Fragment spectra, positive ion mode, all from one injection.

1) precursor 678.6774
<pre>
1) 80.9486 / 3
2) 244.0227 / 4
3) 264.2693 / 25 (C18H34N+)
4) 280.3005 / 6 (C19H38N+)
5) 292.3000 / 100 (C20H38N+)
6) 310.3105 / 17 (C20H40NO+)
7) 509.7069 / 3
8) 571.7701 / 4
9) 660.6658 / 19 (C44H86NO2+ loss of H2O)
</pre>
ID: Likely formula C44H87NO3 ([M+H]+, ion C44H88NO3+). Class: Sphingolipids.

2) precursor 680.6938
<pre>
1) 59.0496 / 4 (C3H7O+)
2) 294.3157 / 5 (C20H40N+)
3) 312.3266 / 24 (C20H42NO+)
4) 368.0364 / 5
5) 546.7892 / 5
6) 640.1688 / 4
7) 662.6815 / 100 (C44H88NO2+ loss of H2O)
</pre>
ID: Likely formula C44H89NO3 ([M+H]+, ion C44H90NO3+). Class: Sphingolipids.

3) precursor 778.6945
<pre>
1) 98.0398 / 9
2) 116.1435 / 100
3) 264.8999 / 10
4) 481.0894 / 10
5) 507.4408 / 54 (C32H59O4+)
6) 521.4587 / 18 (C33H61O4+)
7) 533.4517 / 21
8) 535.4725 / 18 (C34H63O4+)
9) 547.4678 / 10
</pre>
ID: The ion is C48H92NO6+. Class: Glycerolipids.

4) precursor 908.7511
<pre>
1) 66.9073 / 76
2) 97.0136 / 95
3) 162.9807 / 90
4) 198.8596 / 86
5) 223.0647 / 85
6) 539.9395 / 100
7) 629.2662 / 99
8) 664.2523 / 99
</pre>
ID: No confident match or formula.

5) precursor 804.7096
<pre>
1) 84.8660 / 22
2) 105.0701 / 27 (C8H9+)
3) 120.9640 / 25
4) 135.1168 / 28 (C10H15+)
5) 309.7647 / 27
6) 334.6950 / 30
7) 444.0107 / 30
8) 507.4366 / 41
9) 533.4569 / 100 (C34H61O4+)
10) 547.4692 / 52
</pre>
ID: triacylglycerol; TG 47:3; C50H90O6; [M+NH4]+.

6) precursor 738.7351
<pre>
1) 60.0446 / 18 (C2H6NO+)
2) 93.0743 / 8
3) 440.8601 / 11
4) 584.2175 / 10
5) 697.9750 / 10
6) 702.7103 / 10 (C47H92NO2+ loss of 2 H2O)
7) 719.8853 / 12
8) 720.7217 / 100 (C47H94NO3+ loss of H2O)
</pre>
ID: [M+H]+ of Cer 47:0;O3, C47H95NO4.

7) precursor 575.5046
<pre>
1) 55.0545 / 4 (C4H7+)
2) 57.0702 / 2 (C4H9+)
3) 67.0545 / 10 (C5H7+)
4) 69.0701 / 13 (C5H9+)
5) 71.0854 / 1 (C5H11+)
6) 81.0700 / 18 (C6H9+)
7) 83.0856 / 16 (C6H11+)
8) 85.1012 / 2 (C6H13+)
9) 93.0702 / 4 (C7H9+)
10) 95.0857 / 20 (C7H11+)
11) 97.1013 / 14 (C7H13+)
12) 99.0809 / 1 (C6H11O+)
13) 107.0858 / 4 (C8H11+)
14) 109.1014 / 12 (C8H13+)
15) 111.1172 / 5 (C8H15+)
16) 113.0960 / 2 (C7H13O+)
17) 121.1014 / 14 (C9H13+)
18) 123.1170 / 9 (C9H15+)
19) 135.1169 / 14 (C10H15+)
20) 137.1330 / 5 (C10H17+)
21) 149.1328 / 6 (C11H17+)
22) 151.1487 / 2 (C11H19+)
23) 165.1640 / 2 (C12H21+)
24) 219.2114 / 4 (C16H27+)
25) 237.2216 / 12 (C16H29O+)
26) 247.2422 / 4 (C18H31+)
27) 265.2531 / 10 (C18H33O+)
28) 575.5038 / 100 (precursor)
</pre>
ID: The ion is C37H67O4+. Class: Glycerolipids.

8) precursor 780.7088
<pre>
1) 57.0702 / 6 (C4H9+)
2) 71.0857 / 9 (C5H11+)
3) 81.0700 / 6 (C6H9+)
4) 85.1011 / 7 (C6H13+)
5) 95.0859 / 19 (C7H11+)
6) 97.1010 / 6 (C7H13+)
7) 109.1011 / 9 (C8H13+)
8) 118.1228 / 11
9) 123.1170 / 5 (C9H15+)
10) 202.8433 / 5
11) 271.2286 / 7
12) 285.2423 / 10 (C17H33O3+)
13) 299.2589 / 9 (C18H35O3+)
14) 481.4253 / 10 (C30H57O4+)
15) 495.4423 / 12 (C31H59O4+)
16) 507.4386 / 48
17) 509.4568 / 100 (C32H61O4+)
18) 510.4614 / 7
19) 521.4577 / 71 (C33H61O4+)
20) 523.4728 / 30 (C33H63O4+)
21) 535.4727 / 77 (C34H63O4+)
22) 537.4861 / 23 (C34H65O4+)
23) 549.4869 / 11 (C35H65O4+)
24) 563.5012 / 11
25) 704.6322 / 7
</pre>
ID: The ion is C48H94NO6+. Class: Glycerolipids.

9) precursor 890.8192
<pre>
1) 64.0050 / 5
2) 86.0581 / 5
3) 88.1122 / 100
4) 199.0437 / 6
5) 238.2169 / 6 (C15H28NO+)
</pre>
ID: The ion is C56H108NO6+.

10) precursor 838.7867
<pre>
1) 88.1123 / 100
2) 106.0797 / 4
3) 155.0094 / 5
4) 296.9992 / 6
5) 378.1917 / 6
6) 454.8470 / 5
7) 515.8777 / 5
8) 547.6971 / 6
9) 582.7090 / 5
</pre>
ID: The ion is C52H104NO6+.

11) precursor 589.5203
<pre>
1) 69.0701 / 11 (C5H9+)
2) 71.8933 / 7
3) 75.0506 / 8
4) 81.0702 / 15 (C6H9+)
5) 83.0853 / 14 (C6H11+)
6) 95.0858 / 16 (C7H11+)
7) 109.1013 / 13 (C8H13+)
8) 256.9037 / 10
9) 263.7384 / 10
10) 465.0791 / 9
11) 539.0031 / 11
12) 589.5200 / 100 (precursor)
</pre>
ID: The ion is C38H69O4+.

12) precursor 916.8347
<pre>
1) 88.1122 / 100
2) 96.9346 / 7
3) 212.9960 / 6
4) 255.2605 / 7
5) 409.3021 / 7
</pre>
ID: The ion is C58H110NO6+.

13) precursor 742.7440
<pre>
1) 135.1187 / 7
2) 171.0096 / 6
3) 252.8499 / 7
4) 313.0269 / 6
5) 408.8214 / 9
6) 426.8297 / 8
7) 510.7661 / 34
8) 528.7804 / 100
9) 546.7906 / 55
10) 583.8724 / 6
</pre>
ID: Not annotated.

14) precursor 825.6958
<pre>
1) 123.8393 / 1
2) 164.1169 / 1
3) 188.1829 / 1
4) 254.7667 / 1
5) 492.5789 / 1
6) 521.4562 / 3
7) 543.4417 / 3
8) 545.4568 / 1
9) 549.4909 / 5 (C35H65O4+)
10) 569.4567 / 5 (C35H62NaO4+)
11) 571.4753 / 7 (C37H63O4+)
12) 575.5059 / 1 (C37H67O4+)
13) 597.4881 / 5 (C37H66NaO4+)
14) 620.4694 / 1
15) 825.6958 / 100 (precursor)
</pre>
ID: Likely formula C51H94O6 ([M+Na]+, ion C51H94NaO6+). Class: Glycerolipids.

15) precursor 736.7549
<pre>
1) 59.0496 / 6 (C3H7O+)
2) 74.0968 / 7 (C4H12N+)
3) 331.4079 / 6
4) 368.3901 / 12 (C24H50NO+)
5) 718.7476 / 100 (C48H96NO2+ loss of H2O)
</pre>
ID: Likely formula C48H97NO3 ([M+H]+, ion C48H98NO3+). Class: Sphingolipids.

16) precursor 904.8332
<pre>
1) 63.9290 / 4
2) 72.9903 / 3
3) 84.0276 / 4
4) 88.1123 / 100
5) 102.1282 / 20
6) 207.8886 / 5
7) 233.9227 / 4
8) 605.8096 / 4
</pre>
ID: The ion is C57H110NO6+.

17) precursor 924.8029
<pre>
1) 81.0699 / 64 (C6H9+)
2) 109.1012 / 70 (C8H13+)
3) 121.1011 / 55 (C9H13+)
4) 339.2867 / 55
5) 571.2857 / 59
6) 577.5165 / 72
7) 581.2968 / 50
8) 625.5219 / 100 (C41H69O4+)
</pre>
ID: Likely formula C59H102O6 ([M+NH4]+, ion C59H106NO6+). Class: Glycerolipids.

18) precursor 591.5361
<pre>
1) 69.0702 / 10 (C5H9+)
2) 81.0701 / 12 (C6H9+)
3) 85.1012 / 8 (C6H13+)
4) 95.0859 / 13 (C7H11+)
5) 97.1015 / 9 (C7H13+)
6) 113.0528 / 8
7) 221.7436 / 8
8) 239.2362 / 8 (C16H31O+)
9) 311.2982 / 8
10) 360.4382 / 8
11) 591.5344 / 100 (precursor)
</pre>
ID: The ion is C38H71O4+. Class: Glycerolipids.

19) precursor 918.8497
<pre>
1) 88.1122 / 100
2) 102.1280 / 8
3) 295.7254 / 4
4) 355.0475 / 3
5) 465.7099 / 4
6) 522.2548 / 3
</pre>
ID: The ion is C58H112NO6+. Class: Glycerolipids.

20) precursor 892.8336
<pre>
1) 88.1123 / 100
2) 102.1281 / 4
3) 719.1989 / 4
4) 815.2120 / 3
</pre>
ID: The ion is C56H110NO6+.

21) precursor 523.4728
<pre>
1) 54.0139 / 4
2) 54.9441 / 4
3) 57.0703 / 24 (C4H9+)
4) 66.9110 / 4
5) 67.0547 / 6 (C5H7+)
6) 69.0699 / 5 (C5H9+)
7) 71.0857 / 33 (C5H11+)
8) 72.9170 / 4
9) 81.0700 / 8 (C6H9+)
10) 83.0665 / 5
11) 83.0857 / 6 (C6H11+)
12) 85.1012 / 20 (C6H13+)
13) 95.0857 / 22 (C7H11+)
14) 97.1012 / 7 (C7H13+)
15) 109.1016 / 7 (C8H13+)
16) 137.1318 / 6 (C10H17+)
17) 225.2222 / 6 (C15H29O+)
18) 344.7406 / 6
19) 404.3414 / 5
20) 483.9633 / 6
21) 523.4730 / 100 (precursor)
</pre>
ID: Likely formula C33H64O5 ([M+H-H2O]+, ion C33H63O4+). Class: Glycerolipids.

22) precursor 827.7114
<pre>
1) 81.9760 / 1
2) 95.0858 / 1 (C7H11+)
3) 240.0200 / 1
4) 292.7395 / 1
5) 297.9829 / 1
6) 317.2818 / 1 (C20H38NaO+)
7) 326.8513 / 1
8) 337.9614 / 1
9) 359.4451 / 1
10) 523.4733 / 5 (C33H63O4+)
11) 540.0898 / 1
12) 545.4573 / 4
13) 549.4940 / 5
14) 571.4716 / 10 (C35H64NaO4+)
15) 573.4865 / 1
16) 577.5191 / 3
17) 599.5013 / 5 (C37H68NaO4+)
18) 827.7112 / 100 (precursor)
</pre>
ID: Likely formula C51H96O6 ([M+Na]+, ion C51H96NaO6+). Class: Glycerolipids.

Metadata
Source: Homo sapiens
Instrument: Thermo Q Exactive Orbitrap
Study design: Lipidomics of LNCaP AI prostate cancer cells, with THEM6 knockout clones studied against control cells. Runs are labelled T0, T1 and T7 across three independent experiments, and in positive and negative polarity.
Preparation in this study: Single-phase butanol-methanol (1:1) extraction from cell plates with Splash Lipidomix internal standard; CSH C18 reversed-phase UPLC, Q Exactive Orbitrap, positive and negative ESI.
Method: positive polarity, reversed-phase C18
Material: LNCaP AI cells
Strain: LNCaP AI
Extract: butanol-methanol (1:1)
Title: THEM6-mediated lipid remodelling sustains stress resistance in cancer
